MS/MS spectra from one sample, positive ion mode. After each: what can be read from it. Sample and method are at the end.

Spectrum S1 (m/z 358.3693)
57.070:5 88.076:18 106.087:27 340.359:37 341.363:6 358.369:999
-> The ion is C22H48NO2+. Observed at 371 s. Energy setting: 30.
Peaks:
- 358.369 = precursor
- 340.359 = C22H46NO+ (loss of H2O)
- 57.070 = C4H9+

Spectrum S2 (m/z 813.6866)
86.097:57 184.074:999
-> [M+H]+ of SM 42:2;O2, C47H93N2O6P (rule-based lipid annotation). Observed at 372 s. Energy setting: 30.
Peaks:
- 184.074 = C5H15NO4P+
- 86.097 = C5H12N+

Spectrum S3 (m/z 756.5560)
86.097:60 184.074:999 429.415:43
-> [M+H]+ of PC 34:3, C42H78NO8P (rule-based lipid annotation). Observed at 372 s. Energy setting: 30.
Peaks:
- 184.074 = C5H15NO4P+
- 86.097 = C5H12N+

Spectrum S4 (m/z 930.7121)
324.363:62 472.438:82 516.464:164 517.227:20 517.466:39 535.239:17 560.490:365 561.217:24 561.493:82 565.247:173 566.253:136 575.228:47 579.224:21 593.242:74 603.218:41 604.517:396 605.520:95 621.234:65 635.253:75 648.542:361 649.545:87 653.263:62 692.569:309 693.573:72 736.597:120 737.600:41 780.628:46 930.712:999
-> Unassigned. Observed at 372 s. Energy setting: 30.

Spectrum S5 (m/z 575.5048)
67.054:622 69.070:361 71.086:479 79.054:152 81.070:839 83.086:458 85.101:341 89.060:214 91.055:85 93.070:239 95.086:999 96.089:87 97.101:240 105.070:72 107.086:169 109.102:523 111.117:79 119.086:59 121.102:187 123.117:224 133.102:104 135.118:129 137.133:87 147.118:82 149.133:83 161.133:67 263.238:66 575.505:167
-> C37H67O4+; most likely C37H68O5 as [M+H-H2O]+. No structure assigned. Likely class: Glycerolipids. Observed at 372 s. Energy setting: 30.
Peaks:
- 575.505 = precursor
- 263.238 = C18H31O+
- 161.133 = C12H17+
- 149.133 = C11H17+
- 147.118 = C11H15+
- 137.133 = C10H17+
- 135.118 = C10H15+
- 133.102 = C10H13+
- 123.117 = C9H15+
- 121.102 = C9H13+
- 119.086 = C9H11+
- 111.117 = C8H15+
- 109.102 = C8H13+
- 107.086 = C8H11+
- 105.070 = C8H9+
- 97.101 = C7H13+
- 95.086 = C7H11+
- 93.070 = C7H9+
- 91.055 = C7H7+
- 85.101 = C6H13+
- 83.086 = C6H11+
- 81.070 = C6H9+
- 79.054 = C6H7+
- 71.086 = C5H11+
- 69.070 = C5H9+
- 67.054 = C5H7+

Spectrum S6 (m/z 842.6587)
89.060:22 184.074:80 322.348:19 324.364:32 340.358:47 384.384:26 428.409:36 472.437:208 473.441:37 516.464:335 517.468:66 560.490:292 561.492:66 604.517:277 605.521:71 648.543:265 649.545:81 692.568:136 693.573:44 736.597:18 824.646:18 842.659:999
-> Not annotated. Observed at 373 s. Energy setting: 30.

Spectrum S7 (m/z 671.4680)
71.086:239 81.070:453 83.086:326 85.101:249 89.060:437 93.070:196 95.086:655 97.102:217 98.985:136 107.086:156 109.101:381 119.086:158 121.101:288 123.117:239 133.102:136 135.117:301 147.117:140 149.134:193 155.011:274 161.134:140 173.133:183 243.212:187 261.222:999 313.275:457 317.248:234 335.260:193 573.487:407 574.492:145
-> C37H68O8P+; most likely C37H67O8P as [M+H]+. No structure assigned. Observed at 373 s. Energy setting: 30.
Peaks:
- 335.260 = C21H35O3+
- 317.248 = C21H33O2+
- 313.275 = C19H37O3+
- 261.222 = C18H29O+
- 243.212 = C18H27+
- 173.133 = C13H17+
- 161.134 = C12H17+
- 155.011 = C3H8O5P+
- 149.134 = C11H17+
- 147.117 = C11H15+
- 135.117 = C10H15+
- 133.102 = C10H13+
- 123.117 = C9H15+
- 121.101 = C9H13+
- 119.086 = C9H11+
- 109.101 = C8H13+
- 107.086 = C8H11+
- 98.985 = H4O4P+
- 97.102 = C7H13+
- 95.086 = C7H11+
- 93.070 = C7H9+
- 85.101 = C6H13+
- 83.086 = C6H11+
- 81.070 = C6H9+
- 71.086 = C5H11+

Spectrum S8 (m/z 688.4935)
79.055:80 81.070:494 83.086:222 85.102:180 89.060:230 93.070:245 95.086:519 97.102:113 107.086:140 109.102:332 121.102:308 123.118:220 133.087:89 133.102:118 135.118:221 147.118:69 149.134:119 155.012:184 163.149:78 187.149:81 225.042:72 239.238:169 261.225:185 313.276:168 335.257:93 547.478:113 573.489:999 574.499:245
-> The ion is C37H71NO8P+. Likely class: Glycerophospholipids. Observed at 375 s. Energy setting: 30.
Peaks:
- 574.499 = C33H69NO4P+
- 239.238 = C16H31O+
- 187.149 = C14H19+
- 163.149 = C12H19+
- 155.012 = C3H8O5P+
- 149.134 = C11H17+
- 147.118 = C11H15+
- 135.118 = C10H15+
- 133.102 = C10H13+
- 123.118 = C9H15+
- 121.102 = C9H13+
- 109.102 = C8H13+
- 107.086 = C8H11+
- 97.102 = C7H13+
- 95.086 = C7H11+
- 93.070 = C7H9+
- 85.102 = C6H13+
- 83.086 = C6H11+
- 81.070 = C6H9+
- 79.055 = C6H7+

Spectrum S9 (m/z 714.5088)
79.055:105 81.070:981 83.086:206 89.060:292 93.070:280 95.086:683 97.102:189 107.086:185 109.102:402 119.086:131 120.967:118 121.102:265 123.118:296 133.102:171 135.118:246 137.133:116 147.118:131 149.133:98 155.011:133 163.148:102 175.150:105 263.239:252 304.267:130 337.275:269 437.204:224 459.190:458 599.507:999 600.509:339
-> The ion is C39H73NO8P+. Likely class: Glycerophospholipids. Observed at 375 s. Energy setting: 30.
Peaks:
- 337.275 = C21H37O3+
- 155.011 = C3H8O5P+
- 149.133 = C11H17+
- 147.118 = C11H15+
- 137.133 = C10H17+
- 135.118 = C10H15+
- 133.102 = C10H13+
- 123.118 = C9H15+
- 121.102 = C9H13+
- 119.086 = C9H11+
- 109.102 = C8H13+
- 107.086 = C8H11+
- 97.102 = C7H13+
- 95.086 = C7H11+
- 93.070 = C7H9+
- 83.086 = C6H11+
- 81.070 = C6H9+
- 79.055 = C6H7+

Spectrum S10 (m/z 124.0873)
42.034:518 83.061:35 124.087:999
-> C6H10N3+; most likely C6H9N3 as [M+H]+. No structure assigned. Observed at 376 s. Energy setting: 30.
Peaks:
- 124.087 = precursor
- 83.061 = C4H7N2+ (loss of C2H3N)
- 42.034 = C2H4N+ (loss of C4H6N2)
Chance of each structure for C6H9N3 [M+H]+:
- 2,4,6-trimethyl-1,3,5-triazine, Cc1nc(C)nc(C)n1, p=0.43
- 3,3'-Iminobispropanenitrile, N#CCCNCCC#N, p=0.10
- 2,5-dimethylpyrimidin-4-amine, Cc1ncc(C)c(N)n1, p=0.03
- something else, p=0.44

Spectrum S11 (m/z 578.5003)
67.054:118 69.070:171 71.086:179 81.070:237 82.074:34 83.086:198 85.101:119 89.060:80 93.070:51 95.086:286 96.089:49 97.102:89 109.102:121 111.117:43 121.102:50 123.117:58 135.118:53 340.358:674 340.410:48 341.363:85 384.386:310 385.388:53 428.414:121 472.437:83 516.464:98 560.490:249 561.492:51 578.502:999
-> Level 4: C32H67NO7 | [M+H]+. Observed at 376 s. Energy setting: 30.
Peaks:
- 578.502 = precursor
- 560.490 = C32H66NO6+ (loss of H2O)
- 516.464 = C30H62NO5+ (loss of C2H6O2)
- 472.437 = C28H58NO4+
- 384.386 = C24H50NO2+
- 340.358 = C22H46NO+
- 135.118 = C10H15+
- 123.117 = C9H15+
- 121.102 = C9H13+
- 111.117 = C8H15+
- 109.102 = C8H13+
- 97.102 = C7H13+
- 95.086 = C7H11+
- 93.070 = C7H9+
- 85.101 = C6H13+
- 83.086 = C6H11+
- 81.070 = C6H9+
- 71.086 = C5H11+
- 69.070 = C5H9+
- 67.054 = C5H7+

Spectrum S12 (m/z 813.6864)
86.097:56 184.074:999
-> [M+H]+ of SM 42:2;O2, C47H93N2O6P. Observed at 376 s. Energy setting: 30.
Peaks:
- 184.074 = C5H15NO4P+
- 86.097 = C5H12N+

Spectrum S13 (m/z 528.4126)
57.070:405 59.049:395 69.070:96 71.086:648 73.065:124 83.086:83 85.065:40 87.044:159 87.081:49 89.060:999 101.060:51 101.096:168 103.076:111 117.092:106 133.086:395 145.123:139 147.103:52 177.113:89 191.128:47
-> C26H58NO9+; most likely C26H54O9 as [M+NH4]+. No structure assigned. Likely class: Organooxygen compounds. Observed at 377 s. Energy setting: 30.
Peaks:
- 191.128 = C9H19O4+
- 177.113 = C8H17O4+
- 147.103 = C7H15O3+
- 145.123 = C8H17O2+
- 133.086 = C6H13O3+
- 117.092 = C6H13O2+
- 103.076 = C5H11O2+
- 101.096 = C6H13O+
- 101.060 = C5H9O2+
- 89.060 = C4H9O2+
- 87.081 = C5H11O+
- 87.044 = C4H7O2+
- 85.065 = C5H9O+
- 83.086 = C6H11+
- 73.065 = C4H9O+
- 71.086 = C5H11+
- 69.070 = C5H9+
- 59.049 = C3H7O+
- 57.070 = C4H9+
Chance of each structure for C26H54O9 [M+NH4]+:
- CCCCCCCCOCC(C)OCC(C)OCCOCCOCCOCCOCCOCCO (in silico), p=0.11
- CCCCCCCCCCOCCOCCOCCOCCOCCOCCOCCOCCO, p=0.03
- CCCCC(CC)COCC(C)OCC(C)OCCOCCOCCOCCOCCOCCO (in silico), p=0.03
- something else, p=0.83

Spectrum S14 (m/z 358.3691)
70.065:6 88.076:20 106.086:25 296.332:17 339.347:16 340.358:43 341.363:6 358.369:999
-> The ion is C22H48NO2+. Observed at 377 s. Energy setting: 30.
Peaks:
- 358.369 = precursor
- 340.358 = C22H46NO+ (loss of H2O)
- 296.332 = C20H42N+ (loss of C2H6O2)

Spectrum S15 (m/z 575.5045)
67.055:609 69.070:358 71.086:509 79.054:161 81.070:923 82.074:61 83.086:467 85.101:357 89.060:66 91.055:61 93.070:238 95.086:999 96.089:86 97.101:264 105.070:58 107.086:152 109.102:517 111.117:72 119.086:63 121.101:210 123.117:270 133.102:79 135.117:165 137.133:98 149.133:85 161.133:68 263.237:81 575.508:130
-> The ion is C37H67O4+. Likely class: Glycerolipids. Observed at 377 s. Energy setting: 30.
Peaks:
- 575.508 = precursor
- 263.237 = C18H31O+
- 161.133 = C12H17+
- 149.133 = C11H17+
- 137.133 = C10H17+
- 135.117 = C10H15+
- 133.102 = C10H13+
- 123.117 = C9H15+
- 121.101 = C9H13+
- 119.086 = C9H11+
- 111.117 = C8H15+
- 109.102 = C8H13+
- 107.086 = C8H11+
- 105.070 = C8H9+
- 97.101 = C7H13+
- 95.086 = C7H11+
- 93.070 = C7H9+
- 91.055 = C7H7+
- 85.101 = C6H13+
- 83.086 = C6H11+
- 81.070 = C6H9+
- 79.054 = C6H7+
- 71.086 = C5H11+
- 69.070 = C5H9+
- 67.055 = C5H7+

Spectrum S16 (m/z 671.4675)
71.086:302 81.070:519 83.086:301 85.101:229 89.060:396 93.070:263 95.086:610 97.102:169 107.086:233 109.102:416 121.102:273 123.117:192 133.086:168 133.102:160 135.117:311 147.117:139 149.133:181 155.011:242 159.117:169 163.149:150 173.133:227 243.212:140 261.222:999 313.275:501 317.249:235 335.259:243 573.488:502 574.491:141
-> C37H68O8P+; most likely C37H67O8P as [M+H]+. No structure assigned. Likely class: Glycerophospholipids. Observed at 378 s. Energy setting: 30.
Peaks:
- 573.488 = C37H65O4+ (loss of H3PO4)
- 335.259 = C21H35O3+
- 317.249 = C21H33O2+
- 313.275 = C19H37O3+
- 261.222 = C18H29O+
- 243.212 = C18H27+
- 173.133 = C13H17+
- 163.149 = C12H19+
- 159.117 = C12H15+
- 155.011 = C3H8O5P+
- 149.133 = C11H17+
- 147.117 = C11H15+
- 135.117 = C10H15+
- 133.102 = C10H13+
- 123.117 = C9H15+
- 121.102 = C9H13+
- 109.102 = C8H13+
- 107.086 = C8H11+
- 97.102 = C7H13+
- 95.086 = C7H11+
- 93.070 = C7H9+
- 85.101 = C6H13+
- 83.086 = C6H11+
- 81.070 = C6H9+
- 71.086 = C5H11+

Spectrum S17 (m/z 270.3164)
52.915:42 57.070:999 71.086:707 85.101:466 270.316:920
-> The ion is C18H40N+. Likely class: Organonitrogen compounds. Observed at 379 s. Energy setting: 30.
Peaks:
- 270.316 = precursor
- 85.101 = C6H13+
- 71.086 = C5H11+
- 57.070 = C4H9+

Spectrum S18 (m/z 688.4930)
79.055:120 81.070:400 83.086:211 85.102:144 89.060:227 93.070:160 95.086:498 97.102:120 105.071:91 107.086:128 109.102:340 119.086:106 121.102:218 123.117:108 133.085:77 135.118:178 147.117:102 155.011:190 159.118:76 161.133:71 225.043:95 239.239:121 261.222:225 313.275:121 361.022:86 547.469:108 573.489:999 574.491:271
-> The ion is C37H71NO8P+. Likely class: Glycerophospholipids. Observed at 379 s. Energy setting: 30.
Peaks:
- 313.275 = C19H37O3+
- 261.222 = C18H29O+
- 161.133 = C12H17+
- 159.118 = C12H15+
- 155.011 = C3H8O5P+
- 147.117 = C11H15+
- 135.118 = C10H15+
- 123.117 = C9H15+
- 121.102 = C9H13+
- 119.086 = C9H11+
- 109.102 = C8H13+
- 107.086 = C8H11+
- 105.071 = C8H9+
- 97.102 = C7H13+
- 95.086 = C7H11+
- 93.070 = C7H9+
- 85.102 = C6H13+
- 83.086 = C6H11+
- 81.070 = C6H9+
- 79.055 = C6H7+

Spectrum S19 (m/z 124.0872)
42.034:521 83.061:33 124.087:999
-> C6H10N3+; most likely C6H9N3 as [M+H]+. No structure assigned. Observed at 380 s. Energy setting: 30.
Peaks:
- 124.087 = precursor
- 83.061 = C4H7N2+ (loss of C2H3N)
- 42.034 = C2H4N+ (loss of C4H6N2)
Chance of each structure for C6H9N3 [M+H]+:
- 2,4,6-trimethyl-1,3,5-triazine, Cc1nc(C)nc(C)n1, p=0.43
- 3,3'-Iminobispropanenitrile, N#CCCNCCC#N, p=0.10
- 2,5-dimethylpyrimidin-4-amine, Cc1ncc(C)c(N)n1, p=0.03
- something else, p=0.44

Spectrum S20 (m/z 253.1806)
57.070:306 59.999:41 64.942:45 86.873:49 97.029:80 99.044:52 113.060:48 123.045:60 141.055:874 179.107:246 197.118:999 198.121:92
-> The ion is C15H25O3+. Observed at 381 s. Energy setting: 30.
Peaks:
- 197.118 = C11H17O3+ (loss of C4H8)
- 179.107 = C11H15O2+ (loss of C4H10O)
- 141.055 = C7H9O3+
- 113.060 = C6H9O2+
- 99.044 = C5H7O2+
- 97.029 = C5H5O2+
- 57.070 = C4H9+

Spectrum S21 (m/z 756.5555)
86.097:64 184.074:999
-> C42H79NO8P+; most likely C42H78NO8P as [M+H]+. No structure assigned. Likely class: Glycerophospholipids. Observed at 381 s. Energy setting: 30.
Peaks:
- 184.074 = C5H15NO4P+
- 86.097 = C5H12N+

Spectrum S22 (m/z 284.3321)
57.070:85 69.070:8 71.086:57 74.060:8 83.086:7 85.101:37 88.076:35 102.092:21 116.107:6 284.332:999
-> The ion is C19H42N+. Likely class: Organonitrogen compounds. Observed at 381 s. Energy setting: 30.
Peaks:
- 284.332 = precursor
- 85.101 = C6H13+
- 83.086 = C6H11+
- 71.086 = C5H11+
- 69.070 = C5H9+
- 57.070 = C4H9+

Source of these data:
Instrument: Thermo Orbitrap Exploris 120
Material: sterilized milk culture
Method: positive ion mode
Treatment: thermophilic isolate inoculated, 55 C for 48 hours
Strain: isolate FR1
Group: thermophile
This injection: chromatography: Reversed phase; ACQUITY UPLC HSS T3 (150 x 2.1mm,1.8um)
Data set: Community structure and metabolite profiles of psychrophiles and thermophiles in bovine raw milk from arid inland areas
